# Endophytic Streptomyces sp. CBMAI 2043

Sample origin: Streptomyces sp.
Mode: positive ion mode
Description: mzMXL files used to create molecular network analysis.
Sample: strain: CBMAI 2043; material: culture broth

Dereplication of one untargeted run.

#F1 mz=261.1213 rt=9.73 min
main peaks (20-100%) | 70.0647 [C4H8N+]	107.0496 [C7H7O+]	136.0765 [C8H10NO+]
other peaks (0-20%) | 57.0703	91.0551	98.0588	108.0518	113.0716 [C5H9N2O+]	153.0642	154.0734 [C7H10N2O2+•]	155.0813 [C7H11N2O2+]	189.0916	191.1155	195.1149	203.0261	234.0185	245.0916	245.1522
What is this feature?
Level 3: C14H16N2O3 | [M+H]+ | cyclo(tyrosyl-prolyl) or isomer | O=C1C(Cc2ccc(O)cc2)N=C(O)C2CCCN12

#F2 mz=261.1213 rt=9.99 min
main peaks (20-100%) | 70.0648 [C4H8N+ pyrrolinium (proline/pyrrolidine immonium)]	107.0493 [C7H7O+ hydroxybenzyl]	136.0763 [C8H10NO+ tyrosine immonium]	155.0810 [C7H11N2O2+]
other peaks (0-20%) | 57.0695	71.0682	98.0601 [C5H8NO+]	113.0713 [C5H9N2O+]	137.0806	154.0737 [C7H10N2O2+•]
Which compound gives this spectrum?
C14H16N2O3, seen as [M+H]+. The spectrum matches cyclo(tyrosyl-prolyl), O=C1C(Cc2ccc(O)cc2)N=C(O)C2CCCN12 (MSI level 2).

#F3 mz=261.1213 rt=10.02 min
main peaks (20-100%) | 70.0647 [C4H8N+ pyrrolinium (proline/pyrrolidine immonium)]	98.0599 [C5H8NO+]	107.0493 [C7H7O+ hydroxybenzyl]	136.0761 [C8H10NO+ tyrosine immonium]	155.0813 [C7H11N2O2+]
other peaks (0-20%) | 57.0700	71.0684	86.0972	113.0698	114.0731	119.0485 [C8H7O+]	137.0789	138.0803	147.0434 [C9H7O2+]	154.0755	188.1066 [C12H14NO+ (C2H3NO2 lost)]	189.0911	223.2073
Which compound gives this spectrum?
C14H16N2O3, seen as [M+H]+. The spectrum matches cyclo(tyrosyl-prolyl), O=C1C(Cc2ccc(O)cc2)N=C(O)C2CCCN12 (MSI level 2).

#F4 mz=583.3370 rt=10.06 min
main peaks (20-100%) | 583.3441 [precursor]
other peaks (0-20%) | 183.1108 [C7H16N2NaO2+]	223.1062 [C9H16N2NaO3+]	283.1263	323.2055	383.2269	384.2291	423.2214	424.2251	483.2430 [C20H36N4NaO8+]	484.2446	485.2487	523.3220 [C23H44N6NaO6+ (C2H4O2 lost)]
Best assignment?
[M+Na]+ of C25H48N6O8: deferoxamine, CC(=O)N(O)CCCCCNC(=O)CCC(=O)N(O)CCCCCNC(=O)CCC(=O)N(O)CCCCCN, or an isomer much like it.
Possible structures for C25H48N6O8 [M+Na]+ (probability): deferoxamine, CC(=O)N(O)CCCCCNC(=O)CCC(=O)N(O)CCCCCNC(=O)CCC(=O)N(O)CCCCCN 0.36; CCCC(CNC(=O)CCC(=O)N(O)CCCCCN)N(O)C(=O)CCC(=O)NCCCCCN(O)C(C)=O 0.10; CCC(=O)N(C(=O)N(O)CCCCCN)C(CC)CCN(O)C(=O)CCC(=O)NCCCCCN(O)C(C)=O 0.09; CC(=O)ONCCCCCNC(=O)CCC(=O)N(O)CCCCCNC(=O)CCC(=O)N(O)CCCCCN 0.08; other 0.37

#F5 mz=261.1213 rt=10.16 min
main peaks (20-100%) | 86.0594 [C4H8NO+]	120.0808 [C8H10N+]	170.0690 [C7H10N2O3+•]
other peaks (0-20%) | 55.0542 [C4H7+]	57.0701 [C4H9+]	68.0501 [C4H6N+]	74.0605 [C3H8NO+]	86.0964 [C5H12N+]	114.0551 [C5H8NO2+]	116.0690	121.0851	131.0480	143.0881	170.0978	189.0904 [C12H13O2+ (C2H4N2O lost)]	215.1188 [C13H15N2O+ (CH2O2 lost)]	223.2059	247.1559
What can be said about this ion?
The ion is C14H17N2O3+.

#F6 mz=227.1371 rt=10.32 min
main peaks (20-100%) | 68.0497 [C4H6N+]	69.0698 [C5H9+]	86.0966 [C5H12N+]	100.0399 [C4H6NO2+]	168.1024 [C9H14NO2+ (C2H5NO lost)]	185.1289 [C9H17N2O2+ (C2H2O lost)]
other peaks (0-20%) | 70.0691	84.0441 [C4H6NO+]	85.0758 [C4H9N2+]	86.0595 [C4H8NO+]	101.0421	112.0391 [C5H6NO2+]	113.0714 [C5H9N2O+]	114.0534	153.1380 [C9H17N2+ (C2H2O3 lost)]	181.1332 [C10H17N2O+ (CH2O2 lost)]	186.1324	227.1395 [precursor]
Identity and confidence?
Ion C11H19N2O3+, likely [M+H]+ of C11H18N2O3; structure open.

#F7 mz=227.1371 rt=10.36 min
main peaks (20-100%) | 68.0494 [C4H6N+]	69.0700 [C5H9+]	86.0611 [C4H8NO+]	86.0962 [C5H12N+]	100.0398 [C4H6NO2+]	113.0710 [C5H9N2O+]	168.1024 [C9H14NO2+ (C2H5NO lost)]	181.1333 [C10H17N2O+ (CH2O2 lost)]	185.1286 [C9H17N2O2+ (C2H2O lost)]
other peaks (0-20%) | 84.0448 [C4H6NO+]	87.0999	114.0555 [C5H8NO2+]	114.0744	136.1136	153.1384 [C9H17N2+ (C2H2O3 lost)]	199.1445 [C10H19N2O2+ (CO lost)]	212.0649	227.1377 [precursor]
Best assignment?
Ion C11H19N2O3+, likely [M+H]+ of C11H18N2O3; structure open.

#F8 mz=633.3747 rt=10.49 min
main peaks (20-100%) | 201.1235 [C9H17N2O3+]	243.1340 [C11H19N2O4+]	391.2553 [C17H35N4O6+]
other peaks (0-20%) | 84.0821	102.0903	191.1377	241.1206 [C12H13N6+]	244.1366	245.1369	276.1360	328.0810 [C17H14NO6+]	392.2552 [C21H34N3O4+]	443.2509 [C20H35N4O7+]	444.2506	457.1495	473.2620 [C21H37N4O8+]	536.9111	551.1492
Best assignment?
Ion C28H53N6O10+, likely [M+H]+ of C28H52N6O10; structure open.
Possible structures for C28H52N6O10 [M+H]+ (probability): CC(=O)N(O)CCCCCNC(=O)CCC(=O)N(O)CCCCCNC(=O)CCC(=O)N(O)CCCCCNC(=O)C(C)O (in silico) 0.20; other 0.80
